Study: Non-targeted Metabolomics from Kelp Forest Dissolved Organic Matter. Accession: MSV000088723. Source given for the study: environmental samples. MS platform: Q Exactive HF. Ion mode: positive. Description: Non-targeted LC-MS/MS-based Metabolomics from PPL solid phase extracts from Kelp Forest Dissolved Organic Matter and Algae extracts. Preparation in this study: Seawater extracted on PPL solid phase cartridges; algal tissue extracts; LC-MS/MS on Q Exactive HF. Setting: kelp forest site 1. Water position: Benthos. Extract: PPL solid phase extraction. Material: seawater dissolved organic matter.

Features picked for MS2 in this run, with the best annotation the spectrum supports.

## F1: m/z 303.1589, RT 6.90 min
303.1587 999 C18H23O4+ (precursor)
243.1378 590 C16H19O2+
197.1324 460 C15H17+
257.1534 444 C17H21O2+
285.1481 395
183.1171 383 C14H15+
169.1016 381 C13H13+
215.1074 377 C14H15O2+
201.1263 373
243.1021 360 C15H15O3+
171.1168 354 C13H15+
229.1221 353 C15H17O2+
119.0857 352 C9H11+
173.0959 351 C12H13O+
215.1428 345 C15H19O+
201.0909 342 C13H13O2+
145.1013 317 C11H13+
157.1009 316 C12H13+
-> Composition C18H23O4+; not identified further. Estimated probability 1.00.

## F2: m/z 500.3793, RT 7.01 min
59.0499 999 C3H7O+
74.0971 908
117.0913 270 C6H13O2+
57.0706 105 C4H9+
175.1331 70 C9H19O3+
57.0342 62 C3H5O+
219.9286 53
115.0751 33
83.0499 32
121.1010 31
-> Composition C24H54NO9+; not identified further. Estimated probability 0.97.

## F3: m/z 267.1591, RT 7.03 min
207.1378 999 C13H19O2+
235.1330 723 C14H19O3+
217.1223 458 C14H17O2+
97.0652 339 C6H9O+
189.1274 287 C13H17O+
193.1222 283 C12H17O2+
267.1612 226 C15H23O4+ (precursor)
93.0703 206 C7H9+
133.1012 205 C10H13+
151.0755 202 C9H11O2+
139.0752 201 C8H11O2+
119.0858 197 C9H11+
151.1118 193 C10H15O+
95.0859 186 C7H11+
161.0964 182 C11H13O+
175.1123 175 C12H15O+
147.0806 175 C10H11O+
123.0804 167 C8H11O+
-> Composition C15H23O4+; not identified further. Estimated probability 1.00.

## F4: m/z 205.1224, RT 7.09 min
205.1223 999 C13H17O2+ (precursor)
85.0289 252 C4H5O2+
145.1012 212 C11H13+
163.1117 134 C11H15O+
119.0857 120 C9H11+
159.1169 114 C12H15+
121.1016 107 C9H13+
131.0858 101 C10H11+
107.0860 76 C8H11+
105.0703 65 C8H9+
117.0701 58 C9H9+
145.0649 56 C10H9O+
187.1116 55 C13H15O+
93.0703 52 C7H9+
177.0910 46 C11H13O2+
159.0806 44 C11H11O+
177.1274 43 C12H17O+
163.0756 43 C10H11O2+
-> Composition C13H17O2+; not identified further. Estimated probability 1.00.

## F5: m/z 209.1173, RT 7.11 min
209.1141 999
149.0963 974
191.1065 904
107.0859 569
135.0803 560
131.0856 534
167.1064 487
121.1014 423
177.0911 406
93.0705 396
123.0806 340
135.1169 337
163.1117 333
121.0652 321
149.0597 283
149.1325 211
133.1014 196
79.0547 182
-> Unassigned.

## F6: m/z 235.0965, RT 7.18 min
175.0754 999 C11H11O2+
235.0963 518 C13H15O4+ (precursor)
207.1016 295 C12H15O3+
193.0860 276 C11H13O3+
165.0911 246 C10H13O2+
147.0805 160 C10H11O+
119.0857 91 C9H11+
175.1112 78
105.0702 63 C8H9+
133.1014 60 C10H13+
161.0961 57 C11H13O+
147.1168 54 C11H15+
161.0599 51 C10H9O2+
133.0649 49 C9H9O+
91.0548 48 C7H7+
162.0674 46
161.1327 39
107.0859 37
-> Composition C13H15O4+; not identified further. Estimated probability 1.00.

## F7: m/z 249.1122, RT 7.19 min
59.0499 999 C3H7O+
189.0912 339 C12H13O2+
175.1120 322 C12H15O+
109.0652 282 C7H9O+
189.1273 280
99.0445 242 C5H7O2+
161.0963 233 C11H13O+
203.1068 224 C13H15O2+
119.0858 214 C9H11+
133.1013 196 C10H13+
147.0806 193 C10H11O+
57.0706 191 C4H9+
147.1169 189 C11H15+
175.0758 180 C11H11O2+
157.1013 174 C12H13+
203.1419 169
105.0702 168 C8H9+
143.0858 151 C11H11+
-> Composition C14H17O4+; not identified further. Estimated probability 1.00.

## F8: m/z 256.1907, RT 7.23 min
224.1644 999 C13H22NO2+
206.1539 486 C13H20NO+
164.1069 145
74.0606 42 C3H8NO+
-> Ion C14H26NO3+, likely [M+H]+ of C14H25NO3; structure open. Estimated probability 0.96.

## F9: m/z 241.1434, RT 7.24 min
121.1013 999 C9H13+
135.1170 962 C10H15+
163.1118 549 C11H15O+
107.0859 458 C8H11+
125.0963 420 C8H13O+
181.1216 338
205.1225 318 C13H17O2+
119.0858 274 C9H11+
181.0859 246 C10H13O3+
93.0702 237 C7H9+
95.0860 235 C7H11+
145.1012 218 C11H13+
177.1274 217 C12H17O+
223.1317 216
123.0807 199 C8H11O+
209.1167 193
69.0705 189 C5H9+
167.0703 177 C9H11O3+
-> Ion C13H21O4+, likely [M+H]+ of C13H20O4; structure open. Estimated probability 0.95.

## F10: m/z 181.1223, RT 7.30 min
111.0444 999 C6H7O2+
181.1221 566 C11H17O2+ (precursor)
107.0859 396 C8H11+
125.0599 391 C7H9O2+
163.1118 347 C11H15O+
135.1169 299 C10H15+
93.0704 282 C7H9+
135.0806 272 C9H11O+
121.1013 244 C9H13+
121.0650 215 C8H9O+
55.0549 210 C4H7+
145.1012 197 C11H13+
95.0860 159 C7H11+
57.0706 151 C4H9+
83.0497 143 C5H7O+
139.0754 109 C8H11O2+
79.0549 102 C6H7+
81.0705 90 C6H9+
-> Composition C11H17O2+; not identified further. Estimated probability 1.00.

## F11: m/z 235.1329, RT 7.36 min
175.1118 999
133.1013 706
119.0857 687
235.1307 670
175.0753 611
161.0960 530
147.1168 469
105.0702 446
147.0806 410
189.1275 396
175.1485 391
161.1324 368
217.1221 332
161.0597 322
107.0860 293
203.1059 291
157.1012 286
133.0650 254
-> No confident match or formula.

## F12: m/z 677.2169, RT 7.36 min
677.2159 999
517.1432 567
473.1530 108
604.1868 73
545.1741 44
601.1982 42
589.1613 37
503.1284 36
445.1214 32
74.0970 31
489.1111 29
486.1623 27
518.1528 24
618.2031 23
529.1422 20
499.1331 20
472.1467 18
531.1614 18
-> No confident match or formula.

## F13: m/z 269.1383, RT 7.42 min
121.0650 999 C8H9O+
195.1013 732 C11H15O3+
135.0806 283 C9H11O+
209.1526 212
105.0701 144 C8H9+
177.0911 139 C11H13O2+
149.0965 134 C10H13O+
107.0858 119 C8H11+
93.0703 111 C7H9+
159.0806 105 C11H11O+
133.0649 102 C9H9O+
131.0852 99 C10H11+
117.0700 95 C9H9+
163.0754 93 C10H11O2+
121.1012 77 C9H13+
191.1065 71 C12H15O2+
145.1011 66 C11H13+
209.1167 66
-> Ion C14H21O5+, likely [M+H]+ of C14H20O5; structure open. Estimated probability 0.90.

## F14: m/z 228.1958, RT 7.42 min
95.0859 999 C7H11+
109.1014 581 C8H13+
81.0704 473 C6H9+
83.0860 381 C6H11+
67.0548 364 C5H7+
175.1481 337 C13H19+
97.1015 237 C7H13+
55.0549 232 C4H7+
69.0705 219 C5H9+
133.1013 130 C10H13+
193.1587 116 C13H21O+
119.0857 103 C9H11+
93.0702 103 C7H9+
123.1169 81 C9H15+
111.0806 70 C7H11O+
85.0654 67 C5H9O+
97.0653 62 C6H9O+
151.1478 61 C11H19+
-> Composition C13H26NO2+; not identified further. Estimated probability 1.00.

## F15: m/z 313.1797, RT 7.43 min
313.1795 999 C20H25O3+ (precursor)
159.0804 859 C11H11O+
185.0963 686 C13H13O+
221.1151 202
195.1004 198
211.1124 193 C15H15O+
267.1737 171
161.0958 168 C11H13O+
197.0969 166 C14H13O+
157.1007 155 C12H13+
203.1067 143 C13H15O2+
135.0803 135 C9H11O+
225.1281 134 C16H17O+
169.1015 126 C13H13+
107.0857 120 C8H11+
143.0858 118 C11H11+
197.1326 114 C15H17+
133.1013 109 C10H13+
-> Composition C20H25O3+; not identified further. Estimated probability 1.00.

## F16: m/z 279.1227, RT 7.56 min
219.1015 999 C13H15O3+
179.0703 400 C10H11O3+
145.1012 283 C11H13+
173.0963 258 C12H13O+
201.0912 232 C13H13O2+
205.0858 216 C12H13O3+
191.1065 213 C12H15O2+
159.0806 196 C11H11O+
219.1370 185
131.0857 176 C10H11+
81.0704 154 C6H9+
187.0754 151 C12H11O2+
177.0908 150 C11H13O2+
247.0961 150
149.0959 147 C10H13O+
159.1166 144 C12H15+
233.1167 141
205.1214 133
-> Composition C15H19O5+; not identified further. Estimated probability 0.99.
Possible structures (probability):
  0.07 CC1C(O)C2OC2C2=CC(=O)C3(CC21C)OC3(C)C=O as [M+H]+
  0.04 COC1C2CC34CCCC5CC(=O)OC1C53OC(C)(O2)O4 as [M+H-H2O]+
  0.03 CC1=C2C(=O)OCC2(C)C23CCC(C)C2(CC(=O)O3)O1 as [M+H]+
  0.86 not listed

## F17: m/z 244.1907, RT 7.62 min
212.1644 999 C12H22NO2+
149.1325 486 C11H17+
166.1590 317 C11H20N+
83.0860 232 C6H11+
167.1430 229 C11H19O+
69.0705 170 C5H9+
81.0704 150 C6H9+
93.0703 147 C7H9+
107.0858 106 C8H11+
184.1696 99 C11H22NO+
97.0652 87 C6H9O+
67.0549 87 C5H7+
159.1168 81 C12H15+
111.0807 79 C7H11O+
95.0860 73 C7H11+
121.1013 69 C9H13+
177.1274 54 C12H17O+
109.1015 51 C8H13+
-> Ion C13H26NO3+, likely [M+H]+ of C13H25NO3; structure open. Class: Fatty Acyls. Estimated probability 0.98.

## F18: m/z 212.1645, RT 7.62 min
166.1590 999 C11H20N+
212.1645 938 C12H22NO2+ (precursor)
149.1325 844 C11H17+
83.0861 814 C6H11+
69.0705 698 C5H9+
81.0704 486 C6H9+
93.0703 438 C7H9+
107.0858 333 C8H11+
67.0549 309 C5H7+
167.1430 281 C11H19O+
97.0652 237 C6H9O+
111.0807 217 C7H11O+
95.0860 210 C7H11+
55.0549 200 C4H7+
121.1014 199 C9H13+
184.1697 197
57.0706 191 C4H9+
100.0761 166
-> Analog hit: Dodecanedioic acid | O=C(O)CCCCCCCCCCC(=O)O | [M+H-H2O]+ | delta -0.9840 | +HN -O. Ion formula C12H22NO2+. Reads as O replaced by NH (such as acid to amide). The scaffold is a hypothesis. Possibly an in-source product of F17.

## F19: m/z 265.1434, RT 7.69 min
233.1173 999 C14H17O3+
205.1223 582 C13H17O2+
265.1446 282 C15H21O4+ (precursor)
145.1012 268 C11H13+
159.1173 243 C12H15+
191.1065 201 C12H15O2+
163.1115 200 C11H15O+
187.1115 192 C13H15O+
131.0858 157 C10H11+
233.0809 156
205.0867 150 C12H13O3+
219.1390 149 C14H19O2+
119.0859 148 C9H11+
149.0960 143 C10H13O+
135.0806 140 C9H11O+
121.1015 136 C9H13+
177.1274 131 C12H17O+
173.0966 129 C12H13O+
-> Composition C15H21O4+; not identified further. Estimated probability 1.00.

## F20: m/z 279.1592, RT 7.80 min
163.1118 999 C11H15O+
149.0961 893 C10H13O+
145.1013 771 C11H13+
219.1743 704
247.1695 692
159.1169 555 C12H15+
205.1584 514 C14H21O+
191.1067 501 C12H15O2+
121.1013 425 C9H13+
107.0861 420 C8H11+
135.0804 397 C9H11O+
119.0856 384 C9H11+
187.1482 359 C14H19+
131.0856 354 C10H11+
135.1171 345 C10H15+
205.1227 340 C13H17O2+
93.0703 325 C7H9+
133.1014 309 C10H13+
-> Ion C16H23O4+, likely [M+H]+ of C16H22O4; structure open. Estimated probability 0.77.
